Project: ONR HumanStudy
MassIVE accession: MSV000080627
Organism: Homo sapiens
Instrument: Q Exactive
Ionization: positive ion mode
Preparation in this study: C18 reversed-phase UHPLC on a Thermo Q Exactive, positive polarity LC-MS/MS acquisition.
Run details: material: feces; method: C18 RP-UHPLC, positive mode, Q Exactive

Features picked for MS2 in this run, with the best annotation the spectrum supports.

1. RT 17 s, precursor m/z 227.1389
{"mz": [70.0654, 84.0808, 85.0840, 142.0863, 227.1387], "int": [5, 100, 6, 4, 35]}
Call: Composition C11H19N2O3+; not identified further. Likely class: Carboxylic acids and derivatives.
Peaks:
  227.1387 precursor
  84.0808 C5H10N+
  70.0654 C4H8N+

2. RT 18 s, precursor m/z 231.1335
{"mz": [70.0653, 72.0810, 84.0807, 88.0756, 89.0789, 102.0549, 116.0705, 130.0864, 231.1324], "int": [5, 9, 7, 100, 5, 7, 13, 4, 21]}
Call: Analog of Leucylproline (CC(C)CC(N)C(=O)N1CCCC1C(=O)O); mass difference +1.9793, +O -CH2. That gives C10H18N2O4 ([M+H]+). The formula is firmer than the structure.
Peaks:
  231.1324 precursor
  130.0864 C6H12NO2+
  116.0705 C5H10NO2+
  88.0756 C4H10NO+
  84.0807 C5H10N+
  72.0810 C4H10N+
  70.0653 C4H8N+

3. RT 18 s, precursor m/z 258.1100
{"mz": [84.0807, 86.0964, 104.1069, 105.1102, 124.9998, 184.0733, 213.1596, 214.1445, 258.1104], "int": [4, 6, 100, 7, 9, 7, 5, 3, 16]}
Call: C8H21NO6P, seen as [M]+. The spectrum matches Glycero-3-phosphocholine, C[N+](C)(C)CCOP(=O)(O)OCC(O)CO (MSI level 2). Regioisomers cannot be ruled out by MS2. Compound class: Lipids and lipid-like molecules / Glycerophospholipids.
Peaks:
  258.1104 precursor
  184.0733 C5H15NO4P+ (C3H6O2 lost)
  124.9998 C2H6O4P+
  104.1069 C5H14NO+
  86.0964 C5H12N+

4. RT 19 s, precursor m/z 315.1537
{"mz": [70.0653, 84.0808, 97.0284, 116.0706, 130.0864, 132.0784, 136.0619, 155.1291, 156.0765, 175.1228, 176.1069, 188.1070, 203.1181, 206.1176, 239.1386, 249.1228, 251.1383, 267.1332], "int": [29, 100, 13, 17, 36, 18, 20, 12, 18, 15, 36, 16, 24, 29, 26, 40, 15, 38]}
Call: Likely formula C14H22N2O6 ([M+H]+, ion C14H23N2O6+). Likely class: Carboxylic acids and derivatives.
Peaks:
  267.1332 C13H19N2O4+ (CH4O2 lost)
  251.1383 C13H19N2O3+ (CH2O2 + H2O lost)
  249.1228 C13H17N2O3+ (CH6O3 lost)
  239.1386 C12H19N2O3+ (C2H4O3 lost)
  206.1176 C12H16NO2+
  203.1181 C12H15N2O+
  188.1070 C12H14NO+
  176.1069 C11H14NO+
  175.1228 C11H15N2+
  136.0619 C7H8N2O+•
  130.0864 C6H12NO2+
  116.0706 C5H10NO2+
  97.0284 C5H5O2+
  84.0808 C5H10N+
  70.0653 C4H8N+
Chance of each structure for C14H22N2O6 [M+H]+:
  11% NC(CCCCn1ccc(C(O)C(O)CO)c1C=O)C(=O)O
  89% not listed

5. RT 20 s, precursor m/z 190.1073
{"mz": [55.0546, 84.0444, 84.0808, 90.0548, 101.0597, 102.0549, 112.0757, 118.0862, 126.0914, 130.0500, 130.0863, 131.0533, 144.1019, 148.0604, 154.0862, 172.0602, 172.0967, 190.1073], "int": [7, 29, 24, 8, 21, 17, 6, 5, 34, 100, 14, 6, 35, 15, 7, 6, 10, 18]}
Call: Composition C8H16NO4+; not identified further. Likely class: Carboxylic acids and derivatives.
Peaks:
  190.1073 precursor
  172.0967 C8H14NO3+ (H2O lost)
  154.0862 C8H12NO2+ (2 H2O lost)
  148.0604 C5H10NO4+ (C3H6 lost)
  144.1019 C7H14NO2+ (CH2O2 lost)
  130.0863 C6H12NO2+ (C2H4O2 lost)
  130.0500 C5H8NO3+ (C3H8O lost)
  126.0914 C7H12NO+ (CH2O2 + H2O lost)
  118.0862 C5H12NO2+ (C3H4O2 lost)
  112.0757 C6H10NO+ (C2H6O3 lost)
  102.0549 C4H8NO2+ (C4H8O2 lost)
  101.0597 C5H9O2+ (C3H7NO2 lost)
  90.0548 C3H8NO2+
  84.0808 C5H10N+
  84.0444 C4H6NO+
  55.0546 C4H7+

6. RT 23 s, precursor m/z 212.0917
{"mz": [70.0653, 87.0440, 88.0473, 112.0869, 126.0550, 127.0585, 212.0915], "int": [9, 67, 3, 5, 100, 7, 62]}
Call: Composition C10H14NO4+; not identified further. Likely class: Pyridines and derivatives.
Peaks:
  212.0915 precursor
  126.0550 C6H8NO2+ (C4H6O2 lost)
  87.0440 C4H7O2+
  70.0653 C4H8N+
Chance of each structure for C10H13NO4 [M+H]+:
  27% 4-(3-hydroxy-2-methyl-4-oxo-1-pyridinyl)butanoic acid, Cc1c(O)c(=O)ccn1CCCC(=O)O
  73% not listed

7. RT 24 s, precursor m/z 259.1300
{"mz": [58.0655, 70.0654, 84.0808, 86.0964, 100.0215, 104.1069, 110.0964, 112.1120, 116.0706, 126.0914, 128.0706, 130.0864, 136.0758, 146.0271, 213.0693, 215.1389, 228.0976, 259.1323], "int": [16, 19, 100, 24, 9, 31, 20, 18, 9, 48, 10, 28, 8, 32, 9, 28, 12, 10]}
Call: Likely formula C11H18N2O5 ([M+H]+, ion C11H19N2O5+). Likely class: Carboxylic acids and derivatives.
Peaks:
  215.1389 C10H19N2O3+ (CO2 lost)
  136.0758 C8H10NO+
  130.0864 C6H12NO2+
  128.0706 C6H10NO2+
  126.0914 C7H12NO+
  116.0706 C5H10NO2+
  112.1120 C7H14N+
  110.0964 C7H12N+
  104.1069 C5H14NO+
  86.0964 C5H12N+
  84.0808 C5H10N+
  70.0654 C4H8N+
  58.0655 C3H8N+

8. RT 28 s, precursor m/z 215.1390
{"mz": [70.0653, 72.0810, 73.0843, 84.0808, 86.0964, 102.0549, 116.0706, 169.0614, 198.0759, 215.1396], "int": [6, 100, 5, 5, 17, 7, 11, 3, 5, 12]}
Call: Likely formula C10H18N2O3 ([M+H]+, ion C10H19N2O3+). Likely class: Carboxylic acids and derivatives.
Peaks:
  215.1396 precursor
  116.0706 C5H10NO2+ (C5H9NO lost)
  102.0549 C4H8NO2+
  86.0964 C5H12N+
  84.0808 C5H10N+
  72.0810 C4H10N+
  70.0653 C4H8N+

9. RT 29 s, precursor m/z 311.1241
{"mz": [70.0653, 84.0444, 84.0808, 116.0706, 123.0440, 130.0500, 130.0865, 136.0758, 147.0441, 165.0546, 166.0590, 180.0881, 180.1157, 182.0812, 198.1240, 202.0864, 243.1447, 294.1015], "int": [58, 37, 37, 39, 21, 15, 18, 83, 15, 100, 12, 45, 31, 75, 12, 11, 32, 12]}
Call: Glutamyltyrosine, NC(CCC(=O)NC(Cc1ccc(O)cc1)C(=O)O)C(=O)O; C14H18N2O6, [M+H]+. No standard was run. Likely class: Carboxylic acids and derivatives.
Peaks:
  202.0864 C12H12NO2+
  182.0812 C9H12NO3+ from *NC(Cc1ccc(O)cc1)C(=O)O
  180.0881 C9H12N2O2+•
  165.0546 C9H9O3+ from *C(Cc1ccc(O)cc1)C(=O)O
  147.0441 C9H7O2+
  136.0758 C8H10NO+ tyrosine immonium
  130.0865 C6H12NO2+
  130.0500 C5H8NO3+ from *C(=O)CCC(N)C(=O)O
  123.0440 C7H7O2+
  116.0706 C5H10NO2+
  84.0808 C5H10N+
  84.0444 C4H6NO+
  70.0653 C4H8N+
Chance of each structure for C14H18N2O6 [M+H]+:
  91% Glutamyltyrosine, NC(CCC(=O)NC(Cc1ccc(O)cc1)C(=O)O)C(=O)O
  9% not listed

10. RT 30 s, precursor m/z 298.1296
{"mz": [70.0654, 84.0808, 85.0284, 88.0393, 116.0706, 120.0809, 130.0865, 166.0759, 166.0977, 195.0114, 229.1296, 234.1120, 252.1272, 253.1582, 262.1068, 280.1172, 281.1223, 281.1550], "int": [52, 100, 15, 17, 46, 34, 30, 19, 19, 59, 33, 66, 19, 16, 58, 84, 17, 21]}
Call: Likely formula C14H19NO6 ([M+H]+, ion C14H20NO6+).
Peaks:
  280.1172 C14H18NO5+ (H2O lost)
  262.1068 C14H16NO4+ (2 H2O lost)
  234.1120 C13H16NO3+ (CH2O2 + H2O lost)
  166.0977 C10H14O2+•
  130.0865 C6H12NO2+
  120.0809 C8H10N+
  116.0706 C5H10NO2+
  88.0393 C3H6NO2+
  85.0284 C4H5O2+
  84.0808 C5H10N+
  70.0654 C4H8N+
Chance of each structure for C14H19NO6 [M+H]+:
  15% O=C(O)C(Cc1ccccc1)NCC1(O)OCC(O)C1O
  13% O=C(O)C(Cc1ccccc1)NCC(=O)C(O)C(O)CO
  72% not listed

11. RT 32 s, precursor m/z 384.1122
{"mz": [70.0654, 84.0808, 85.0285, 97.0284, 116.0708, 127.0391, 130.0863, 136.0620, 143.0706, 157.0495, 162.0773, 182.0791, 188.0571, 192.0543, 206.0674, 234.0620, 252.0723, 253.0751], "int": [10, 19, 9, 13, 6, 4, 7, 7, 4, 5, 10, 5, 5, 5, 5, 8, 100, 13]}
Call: Level 3: C14H17N5O8 | [M+H]+ | S-N6-succinyladenosine or isomer | N(c1ncnc2c1ncn2C1OC(CO)C(O)C1O)C(CC(=O)O)C(=O)O. Class: Nucleosides, nucleotides, and analogues / Purine nucleosides.
Peaks:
  252.0723 C9H10N5O4+
  206.0674 C8H8N5O2+
  188.0571 C8H6N5O+
  162.0773 C7H8N5+
  136.0620 C5H6N5+
  85.0285 C4H5O2+

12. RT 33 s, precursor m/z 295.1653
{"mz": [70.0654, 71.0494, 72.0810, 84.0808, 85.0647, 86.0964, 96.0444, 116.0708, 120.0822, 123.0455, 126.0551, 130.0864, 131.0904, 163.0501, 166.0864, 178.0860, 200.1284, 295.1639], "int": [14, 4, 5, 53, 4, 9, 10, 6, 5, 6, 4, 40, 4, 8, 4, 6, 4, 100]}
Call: Composition C15H23N2O4+; not identified further. Likely class: Carboxylic acids and derivatives.
Peaks:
  295.1639 precursor
  200.1284 C10H18NO3+ (C5H5NO lost)
  178.0860 C10H12NO2+
  166.0864 C9H12NO2+
  163.0501 C8H7N2O2+
  130.0864 C6H12NO2+
  126.0551 C6H8NO2+
  116.0708 C5H10NO2+
  96.0444 C5H6NO+
  86.0964 C5H12N+
  85.0647 C5H9O+
  84.0808 C5H10N+
  72.0810 C4H10N+
  71.0494 C4H7O+
  70.0654 C4H8N+

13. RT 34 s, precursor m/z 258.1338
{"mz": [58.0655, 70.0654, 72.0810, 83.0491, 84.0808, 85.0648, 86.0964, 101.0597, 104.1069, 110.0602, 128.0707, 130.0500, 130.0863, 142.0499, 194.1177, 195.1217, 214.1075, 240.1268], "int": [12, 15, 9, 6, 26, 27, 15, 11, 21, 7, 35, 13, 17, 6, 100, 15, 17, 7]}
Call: Composition C12H20NO5+; not identified further.
Peaks:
  214.1075 C10H16NO4+ (C2H4O lost)
  194.1177 C11H16NO2+ (CH2O2 + H2O lost)
  142.0499 C6H8NO3+
  130.0863 C6H12NO2+
  130.0500 C5H8NO3+
  128.0707 C6H10NO2+
  110.0602 C6H8NO+
  104.1069 C5H14NO+
  101.0597 C5H9O2+
  86.0964 C5H12N+
  85.0648 C5H9O+
  84.0808 C5H10N+
  83.0491 C5H7O+
  72.0810 C4H10N+
  70.0654 C4H8N+
  58.0655 C3H8N+

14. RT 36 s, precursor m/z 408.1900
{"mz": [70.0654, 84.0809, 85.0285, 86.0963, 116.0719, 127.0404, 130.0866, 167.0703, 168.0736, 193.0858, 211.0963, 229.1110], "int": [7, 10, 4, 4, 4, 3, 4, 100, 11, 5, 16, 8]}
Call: Likely formula C17H26O10 ([M+NH4]+, ion C17H30NO10+).
Peaks:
  211.0963 C11H15O4+
  193.0858 C11H13O3+
  167.0703 C9H11O3+
Chance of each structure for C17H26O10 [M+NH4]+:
  18% COc1cc(CC(O)CO)cc(OC)c1OC1OC(CO)C(O)C(O)C1O
  7% Todatriol glucoside, COc1cc(CC(O)COC2OC(CO)C(O)C(O)C2O)cc(O)c1OC
  4% COc1cc(CC(O)COC2OC(CO)C(O)C(O)C2O)cc(OC)c1O
  3% COc1cc(CC(CO)OC2OC(CO)C(O)C(O)C2O)cc(OC)c1O (in silico)
  68% not listed

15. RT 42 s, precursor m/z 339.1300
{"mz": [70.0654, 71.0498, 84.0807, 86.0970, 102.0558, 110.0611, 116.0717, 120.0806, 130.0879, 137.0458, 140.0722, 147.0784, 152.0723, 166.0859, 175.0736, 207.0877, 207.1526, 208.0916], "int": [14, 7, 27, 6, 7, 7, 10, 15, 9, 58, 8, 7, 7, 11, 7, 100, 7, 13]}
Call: Likely formula C14H18N4O6 ([M+H]+, ion C14H19N4O6+). Likely class: Purine nucleosides.
Peaks:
  207.0877 C9H11N4O2+
  166.0859 C9H12NO2+
  137.0458 C5H5N4O+
  120.0806 C8H10N+
  116.0717 C5H10NO2+
  110.0611 C6H8NO+
  102.0558 C4H8NO2+
  86.0970 C5H12N+
  84.0807 C5H10N+
  71.0498 C4H7O+
  70.0654 C4H8N+

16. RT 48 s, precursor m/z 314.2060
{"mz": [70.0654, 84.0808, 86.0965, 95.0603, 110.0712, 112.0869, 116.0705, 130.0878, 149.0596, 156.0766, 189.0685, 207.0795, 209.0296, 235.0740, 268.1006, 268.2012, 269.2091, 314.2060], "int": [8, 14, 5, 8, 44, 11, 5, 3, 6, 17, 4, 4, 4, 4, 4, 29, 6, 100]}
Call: Composition C15H28N3O4+; not identified further.
Peaks:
  314.2060 precursor
  268.2012 C14H26N3O2+ (CH2O2 lost)
  156.0766 C6H10N3O2+
  149.0596 C9H9O2+
  116.0705 C5H10NO2+
  112.0869 C5H10N3+
  110.0712 C5H8N3+
  95.0603 C5H7N2+
  86.0965 C5H12N+
  84.0808 C5H10N+
  70.0654 C4H8N+

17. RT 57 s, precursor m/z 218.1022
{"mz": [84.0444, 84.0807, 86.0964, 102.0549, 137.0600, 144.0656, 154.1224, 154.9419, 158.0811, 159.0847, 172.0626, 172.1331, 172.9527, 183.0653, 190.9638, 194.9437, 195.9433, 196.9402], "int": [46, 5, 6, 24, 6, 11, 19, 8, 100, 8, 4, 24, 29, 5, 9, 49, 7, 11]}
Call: Likely formula C9H15NO5 ([M+H]+, ion C9H16NO5+). Likely class: Carboxylic acids and derivatives.
Peaks:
  183.0653 C9H11O4+ (H2O + NH3 lost)
  158.0811 C7H12NO3+ (C2H4O2 lost)
  144.0656 C6H10NO3+ (C3H6O2 lost)
  137.0600 C8H9O2+ (CH7NO3 lost)
  102.0549 C4H8NO2+
  86.0964 C5H12N+
  84.0807 C5H10N+
  84.0444 C4H6NO+
Chance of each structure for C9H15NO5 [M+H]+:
  36% 4-acetamido-5-ethoxy-5-oxopentanoic acid, CCOC(=O)C(CCC(=O)O)NC(C)=O
  4% 2-(butanoylamino)pentanedioic acid, CCCC(=O)NC(CCC(=O)O)C(=O)O
  60% not listed

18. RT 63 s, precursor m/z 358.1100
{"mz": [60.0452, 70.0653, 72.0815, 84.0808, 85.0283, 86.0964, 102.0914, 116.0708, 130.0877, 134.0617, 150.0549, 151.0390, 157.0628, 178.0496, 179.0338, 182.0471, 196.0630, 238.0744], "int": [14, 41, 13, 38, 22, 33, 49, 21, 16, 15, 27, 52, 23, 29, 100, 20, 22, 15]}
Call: Composition C15H20NO9+; not identified further.
Peaks:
  179.0338 C9H7O4+
  178.0496 C9H8NO3+
  151.0390 C8H7O3+
  150.0549 C8H8NO2+
  116.0708 C5H10NO2+
  102.0914 C5H12NO+
  86.0964 C5H12N+
  85.0283 C4H5O2+
  84.0808 C5H10N+
  72.0815 C4H10N+
  70.0653 C4H8N+
  60.0452 C2H6NO+

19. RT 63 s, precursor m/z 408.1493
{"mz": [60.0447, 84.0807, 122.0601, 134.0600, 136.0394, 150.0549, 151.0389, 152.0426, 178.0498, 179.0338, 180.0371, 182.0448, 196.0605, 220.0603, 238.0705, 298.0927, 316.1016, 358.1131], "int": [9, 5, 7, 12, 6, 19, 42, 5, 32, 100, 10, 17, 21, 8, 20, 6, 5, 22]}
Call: Likely formula C16H25NO11 ([M+H]+, ion C16H26NO11+). Likely class: Organooxygen compounds.
Peaks:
  358.1131 C15H20NO9+ (CH6O2 lost)
  316.1016 C13H18NO8+ (C3H8O3 lost)
  298.0927 C13H16NO7+
  220.0603 C11H10NO4+
  196.0605 C9H10NO4+
  182.0448 C8H8NO4+
  179.0338 C9H7O4+
  178.0498 C9H8NO3+
  151.0389 C8H7O3+
  150.0549 C8H8NO2+
  136.0394 C7H6NO2+
  134.0600 C8H8NO+
  122.0601 C7H8NO+
  84.0807 C5H10N+
  60.0447 C2H6NO+
Chance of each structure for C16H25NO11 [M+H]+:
  7% COC1(C(=O)O)CC(O)C(NC(C)=O)C(C(OC(C)=O)C(O)COC(C)=O)O1 (in silico)
  3% COC1(C(=O)O)CC(OC(C)=O)C(NC(C)=O)C(C(O)C(O)COC(C)=O)O1
  90% not listed

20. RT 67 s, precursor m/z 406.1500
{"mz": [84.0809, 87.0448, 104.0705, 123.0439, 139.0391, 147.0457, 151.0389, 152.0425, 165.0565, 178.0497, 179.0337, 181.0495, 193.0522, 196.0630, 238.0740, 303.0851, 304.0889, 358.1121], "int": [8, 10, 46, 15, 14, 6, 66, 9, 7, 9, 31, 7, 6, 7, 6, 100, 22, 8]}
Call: Likely formula C20H23NO8 ([M+H]+, ion C20H24NO8+). Likely class: Flavonoids.
Peaks:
  303.0851 C16H15O6+
  181.0495 C9H9O4+
  179.0337 C9H7O4+
  178.0497 C9H8NO3+
  151.0389 C8H7O3+
  139.0391 C7H7O3+
  123.0439 C7H7O2+
  104.0705 C4H10NO2+
  87.0448 C4H7O2+
  84.0809 C5H10N+
Chance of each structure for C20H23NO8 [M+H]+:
  20% O=C(O)CCCNCc1c(O)cc(O)c2c1OC(c1ccc(O)c(O)c1)C(O)C2 (in silico)
  80% not listed

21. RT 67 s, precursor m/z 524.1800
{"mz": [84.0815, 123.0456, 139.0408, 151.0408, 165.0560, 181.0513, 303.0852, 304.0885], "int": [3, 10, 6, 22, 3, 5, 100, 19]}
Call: Composition C24H30NO12+; not identified further.
Peaks:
  303.0852 C16H15O6+

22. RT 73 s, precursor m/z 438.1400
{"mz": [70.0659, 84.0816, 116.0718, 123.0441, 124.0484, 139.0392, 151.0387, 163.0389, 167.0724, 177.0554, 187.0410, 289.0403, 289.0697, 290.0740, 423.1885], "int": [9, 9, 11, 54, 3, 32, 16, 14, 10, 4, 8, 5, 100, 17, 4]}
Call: Likely formula C20H20O10 ([M+NH4]+, ion C20H24NO10+).
Peaks:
  289.0697 C15H13O6+
  177.0554 C10H9O3+
  167.0724 C12H9N+•
  163.0389 C9H7O3+
  151.0387 C8H7O3+
  139.0392 C7H7O3+
  123.0441 C7H7O2+

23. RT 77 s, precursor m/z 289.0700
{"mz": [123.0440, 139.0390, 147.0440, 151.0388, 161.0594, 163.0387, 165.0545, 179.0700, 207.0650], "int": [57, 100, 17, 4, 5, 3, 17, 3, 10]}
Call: Likely formula C15H12O6 ([M+H]+, ion C15H13O6+). Likely class: Flavonoids.
Peaks:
  207.0650 C11H11O4+ (C4H2O2 lost)
  165.0545 C9H9O3+
  161.0594 C10H9O2+
  147.0440 C9H7O2+
  139.0390 C7H7O3+
  123.0440 C7H7O2+
Chance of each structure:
  18% O=C1C=CC(C2Oc3cc(O)cc(O)c3CC2O)=CC1=O as [M+H]+
  5% Epigallocatechin, Oc1cc(O)c2c(c1)OC(c1cc(O)c(O)c(O)c1)C(O)C2 as [M+H-H2O]+
  3% Oc1ccc2c(c1)OC1c3c(O)cc(O)cc3OC2C1O as [M+H]+
  74% not listed

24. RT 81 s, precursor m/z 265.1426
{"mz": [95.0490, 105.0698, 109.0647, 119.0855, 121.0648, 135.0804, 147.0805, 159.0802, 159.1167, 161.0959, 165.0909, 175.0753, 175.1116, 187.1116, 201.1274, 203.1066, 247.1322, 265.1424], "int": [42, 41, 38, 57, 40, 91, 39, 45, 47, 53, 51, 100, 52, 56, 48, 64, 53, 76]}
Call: Composition C15H21O4+; not identified further.
Peaks:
  265.1424 precursor
  247.1322 C15H19O3+ (H2O lost)
  203.1066 C13H15O2+ (C2H6O2 lost)
  201.1274 C14H17O+ (CH2O2 + H2O lost)
  187.1116 C13H15O+ (C2H6O3 lost)
  175.1116 C12H15O+ (C3H6O3 lost)
  175.0753 C11H11O2+ (C4H10O2 lost)
  165.0909 C10H13O2+
  161.0959 C11H13O+
  159.1167 C12H15+
  159.0802 C11H11O+
  147.0805 C10H11O+
  135.0804 C9H11O+
  121.0648 C8H9O+
  119.0855 C9H11+
  109.0647 C7H9O+
  105.0698 C8H9+
  95.0490 C6H7O+

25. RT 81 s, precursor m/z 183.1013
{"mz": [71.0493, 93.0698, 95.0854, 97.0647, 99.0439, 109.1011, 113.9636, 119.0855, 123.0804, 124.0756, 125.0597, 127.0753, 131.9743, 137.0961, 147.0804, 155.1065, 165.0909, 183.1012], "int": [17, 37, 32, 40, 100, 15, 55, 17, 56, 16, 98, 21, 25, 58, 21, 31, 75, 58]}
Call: Composition C10H15O3+; not identified further.
Peaks:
  183.1012 precursor
  165.0909 C10H13O2+ (H2O lost)
  155.1065 C9H15O2+ (CO lost)
  147.0804 C10H11O+ (2 H2O lost)
  137.0961 C9H13O+ (CH2O2 lost)
  127.0753 C7H11O2+ (C3H4O lost)
  125.0597 C7H9O2+ (C3H6O lost)
  123.0804 C8H11O+ (C2H4O2 lost)
  119.0855 C9H11+ (CH2O2 + H2O lost)
  109.1011 C8H13+ (C2H2O3 lost)
  99.0439 C5H7O2+ (C5H8O lost)
  97.0647 C6H9O+ (C4H6O2 lost)
  95.0854 C7H11+ (C3H4O3 lost)
  93.0698 C7H9+ (C3H6O3 lost)
  71.0493 C4H7O+

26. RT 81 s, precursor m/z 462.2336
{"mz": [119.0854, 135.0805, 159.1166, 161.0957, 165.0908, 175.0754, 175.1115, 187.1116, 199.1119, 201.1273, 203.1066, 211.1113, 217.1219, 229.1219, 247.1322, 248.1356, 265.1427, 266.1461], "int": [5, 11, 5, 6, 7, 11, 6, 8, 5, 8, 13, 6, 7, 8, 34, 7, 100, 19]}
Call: Likely formula C21H32O10 ([M+NH4]+, ion C21H36NO10+). Likely class: Prenol lipids.
Peaks:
  265.1427 C15H21O4+
  247.1322 C15H19O3+
  229.1219 C15H17O2+
  217.1219 C14H17O2+
  211.1113 C15H15O+
  203.1066 C13H15O2+
  201.1273 C14H17O+
  199.1119 C14H15O+
  187.1116 C13H15O+
  175.1115 C12H15O+
  175.0754 C11H11O2+
  165.0908 C10H13O2+
  161.0957 C11H13O+
  159.1166 C12H15+
  135.0805 C9H11O+
  119.0854 C9H11+
Chance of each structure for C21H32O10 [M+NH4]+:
  28% dihydrophaseic acid 4-O-glucoside, CC(C=CC1(O)C2(C)COC1(C)CC(OC1OC(CO)C(O)C(O)C1O)C2)=CC(=O)O
  5% CC1C2(OC3OC(CO)C(O)C(O)C3O)CC34CC(=O)OC3(CC(O)C4C)C1(C)CO2
  67% not listed

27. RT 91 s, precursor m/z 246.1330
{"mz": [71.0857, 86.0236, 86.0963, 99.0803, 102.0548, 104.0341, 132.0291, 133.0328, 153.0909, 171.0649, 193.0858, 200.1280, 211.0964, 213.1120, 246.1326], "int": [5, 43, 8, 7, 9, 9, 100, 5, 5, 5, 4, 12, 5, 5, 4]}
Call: Likely formula C11H19NO5 ([M+H]+, ion C11H20NO5+). Likely class: Carboxylic acids and derivatives.
Peaks:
  246.1326 precursor
  211.0964 C11H15O4+ (H2O + NH3 lost)
  200.1280 C10H18NO3+ (CH2O2 lost)
  171.0649 C8H11O4+ (C3H9NO lost)
  153.0909 C9H13O2+ (C2H7NO3 lost)
  132.0291 C4H6NO4+
  104.0341 C3H6NO3+
  102.0548 C4H8NO2+
  99.0803 C6H11O+
  86.0963 C5H12N+
  86.0236 C3H4NO2+
  71.0857 C5H11+
Chance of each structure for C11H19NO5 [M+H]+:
  21% CCCCCC(=O)CC(NCC(=O)O)C(=O)O (in silico)
  79% not listed

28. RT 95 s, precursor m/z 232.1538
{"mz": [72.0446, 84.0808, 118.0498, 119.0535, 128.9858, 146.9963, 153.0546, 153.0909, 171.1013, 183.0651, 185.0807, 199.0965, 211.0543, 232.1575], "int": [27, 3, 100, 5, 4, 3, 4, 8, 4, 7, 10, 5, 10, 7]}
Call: Composition C11H22NO4+; not identified further.
Peaks:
  171.1013 C9H15O3+ (C2H7NO lost)
  153.0909 C9H13O2+ (C2H9NO2 lost)
  118.0498 C4H8NO3+
  72.0446 C3H6NO+

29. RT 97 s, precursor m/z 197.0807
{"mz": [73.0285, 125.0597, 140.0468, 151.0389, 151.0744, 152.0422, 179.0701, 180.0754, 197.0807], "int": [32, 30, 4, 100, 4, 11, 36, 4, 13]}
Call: Composition C10H13O4+; not identified further. Likely class: Organooxygen compounds.
Peaks:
  197.0807 precursor
  179.0701 C10H11O3+ (H2O lost)
  151.0744 C9H11O2+ (CH2O2 lost)
  151.0389 C8H7O3+ (C2H6O lost)
  125.0597 C7H9O2+ (C3H4O2 lost)
  73.0285 C3H5O2+
